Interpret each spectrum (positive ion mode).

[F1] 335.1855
95.086;18% C7H11+,
97.065;28% C6H9O+,
107.086;11% C8H11+,
113.096;53% C7H13O+,
119.086;9% C9H11+,
135.080;10% C9H11O+,
155.107;100% C9H15O2+,
159.117;8% C12H15+,
247.133;10% C15H19O3+ (C4H8O2 lost),
271.170;13% C18H23O2+ (CH2O2 + H2O lost),
289.180;12%,
303.159;20%,
317.175;16%,
335.185;26% C19H27O5+ precursor
Identity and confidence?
Composition C19H27O5+; not identified further. (p = 0.99). Retention 8.3 min.

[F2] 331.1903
93.071;18% C7H9+,
107.086;22% C8H11+,
121.065;25% C8H9O+,
133.101;20%,
135.081;27% C9H11O+,
145.101;18%,
149.096;53% C10H13O+,
187.112;22% C13H15O+,
253.159;20%,
285.186;29% C19H25O2+ (CH2O2 lost),
293.172;20%,
295.170;22% C20H23O2+ (2 H2O lost),
313.180;59% C20H25O3+ (H2O lost),
331.190;100% C20H27O4+ precursor
Identity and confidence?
Composition C20H27O4+; not identified further. (p = 1.00). Retention 8.4 min.

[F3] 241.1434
107.086;32% C8H11+,
119.086;17% C9H11+,
121.101;100%,
123.081;18% C8H11O+,
125.096;39% C8H13O+,
135.117;91% C10H15+,
145.101;16%,
159.117;15% C12H15+ (CH6O4 lost),
163.112;47% C11H15O+ (C2H6O3 lost),
177.127;21% C12H17O+ (CH2O2 + H2O lost),
181.122;34% C11H17O2+ (C2H4O2 lost),
205.122;48% C13H17O2+ (2 H2O lost),
223.133;35%,
241.145;54% C13H21O4+ precursor
Identity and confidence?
Likely formula C13H20O4 ([M+H]+, ion C13H21O4+). (p = 0.96). Retention 8.3 min.

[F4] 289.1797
119.086;22% C9H11+,
145.101;27%,
159.117;23% C12H15+,
171.117;25% C13H15+,
173.097;22% C12H13O+,
187.112;26% C13H15O+,
215.107;21% C14H15O2+ (C4H10O lost),
229.122;22% C15H17O2+ (C3H8O lost),
229.158;40%,
243.138;21%,
243.175;24% C17H23O+ (CH2O2 lost),
271.134;25%,
271.170;73% C18H23O2+ (H2O lost),
289.180;100% C18H25O3+ precursor
Annotation?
Composition C18H25O3+; not identified further. (p = 1.00). Retention 8.2 min.

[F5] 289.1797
119.086;28% C9H11+,
133.101;32%,
135.081;30% C9H11O+,
145.101;28%,
151.076;33% C9H11O2+,
173.096;29% C12H13O+,
187.112;30% C13H15O+,
229.159;33% C16H21O+ (C2H4O2 lost),
231.138;28%,
243.138;30%,
243.174;31% C17H23O+ (CH2O2 lost),
271.134;32%,
271.170;99% C18H23O2+ (H2O lost),
289.181;100% C18H25O3+ precursor
What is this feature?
Composition C18H25O3+; not identified further. (p = 1.00). Retention 8.4 min.

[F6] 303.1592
107.086;25% C8H11+,
119.086;26% C9H11+,
145.101;32%,
157.101;27% C12H13+,
159.117;22% C12H15+,
161.096;21% C11H13O+,
173.133;31% C13H17+,
197.133;29% C15H17+,
201.128;30% C14H17O+,
243.138;39%,
257.153;46%,
285.149;52% C18H21O3+ (H2O lost),
285.185;32%,
303.159;100% C18H23O4+ precursor
What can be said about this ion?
Composition C18H23O4+; not identified further. (p = 1.00). Retention 8.3 min.

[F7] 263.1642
105.070;13% C8H9+,
107.086;11% C8H11+,
119.086;15% C9H11+,
133.101;12%,
147.080;16% C10H11O+,
157.102;12% C12H13+,
161.096;16% C11H13O+,
203.107;16% C13H15O2+ (C3H8O lost),
203.143;15% C14H19O+ (C2H4O2 lost),
217.122;11% C14H17O2+ (C2H6O lost),
217.158;11%,
245.117;13%,
245.154;28% C16H21O2+ (H2O lost),
263.164;100% C16H23O3+ precursor
Identity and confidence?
Composition C16H23O3+; not identified further. (p = 1.00). Retention 8.5 min.

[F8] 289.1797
95.086;22% C7H11+,
107.086;27% C8H11+,
119.086;21% C9H11+,
135.081;24% C9H11O+,
145.101;27%,
151.076;25% C9H11O2+,
171.117;21% C13H15+,
187.112;25% C13H15O+,
213.127;28% C15H17O+ (C3H8O2 lost),
229.122;25%,
229.158;30%,
243.138;31% C16H19O2+ (C2H6O lost),
271.170;72% C18H23O2+ (H2O lost),
289.180;100% C18H25O3+ precursor
Annotation?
Composition C18H25O3+; not identified further. (p = 1.00). Retention 8.3 min.

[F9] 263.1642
105.070;10% C8H9+,
107.086;12% C8H11+,
119.086;13% C9H11+,
133.101;13%,
147.081;12% C10H11O+,
159.117;12% C12H15+,
161.096;15% C11H13O+,
189.091;12% C12H13O2+ (C4H10O lost),
203.143;12% C14H19O+ (C2H4O2 lost),
217.123;11% C14H17O2+ (C2H6O lost),
217.159;10% C15H21O+ (CH2O2 lost),
245.116;10%,
245.154;24% C16H21O2+ (H2O lost),
263.164;100% C16H23O3+ precursor
Which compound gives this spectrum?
Composition C16H23O3+; not identified further. (p = 1.00). Retention 8.3 min.

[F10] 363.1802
81.070;46% C6H9+,
91.055;47% C7H7+,
93.070;52% C7H9+,
95.086;47% C7H11+,
105.070;49% C8H9+,
107.086;52% C8H11+,
117.070;47% C9H9+,
119.086;77% C9H11+,
161.096;53% C11H13O+,
187.112;53% C13H15O+,
299.165;67% C19H23O3+ (CH2O2 + H2O lost),
317.175;72% C19H25O4+ (CH2O2 lost),
345.170;70% C20H25O5+ (H2O lost),
363.180;100% C20H27O6+ precursor
What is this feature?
Likely formula C20H26O6 ([M+H]+, ion C20H27O6+). (p = 0.84). Retention 8.2 min.

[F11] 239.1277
85.066;4% C5H9O+,
95.050;4% C6H7O+,
95.086;5% C7H11+,
105.034;36% C7H5O+,
105.070;4% C8H9+,
119.086;5% C9H11+,
123.081;5% C8H11O+,
133.101;5%,
149.060;100% C9H9O2+ (C4H10O2 lost),
175.148;6%,
179.107;4% C11H15O2+ (C2H4O2 lost),
193.159;9%,
221.153;14%
Best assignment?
Likely formula C13H18O4 ([M+H]+, ion C13H19O4+). (p = 0.94). Retention 8.4 min.

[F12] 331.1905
105.070;21% C8H9+,
107.086;23% C8H11+,
119.086;24% C9H11+,
133.101;23%,
145.101;22%,
157.101;19% C12H13+,
173.096;20% C12H13O+,
267.174;21% C19H23O+ (CH2O2 + H2O lost),
271.170;21% C18H23O2+ (C2H4O2 lost),
285.185;25% C19H25O2+ (CH2O2 lost),
295.170;20% C20H23O2+ (2 H2O lost),
313.144;30%,
313.180;50% C20H25O3+ (H2O lost),
331.190;100% C20H27O4+ precursor
What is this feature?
Composition C20H27O4+; not identified further. (p = 1.00). Retention 8.3 min.

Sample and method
Source given for the study: environmental samples
Mass spectrometer: Q Exactive
Preparation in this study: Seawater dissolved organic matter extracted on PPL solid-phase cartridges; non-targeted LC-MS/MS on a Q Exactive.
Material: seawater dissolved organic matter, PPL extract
Extract: PPL solid-phase extraction
Setting: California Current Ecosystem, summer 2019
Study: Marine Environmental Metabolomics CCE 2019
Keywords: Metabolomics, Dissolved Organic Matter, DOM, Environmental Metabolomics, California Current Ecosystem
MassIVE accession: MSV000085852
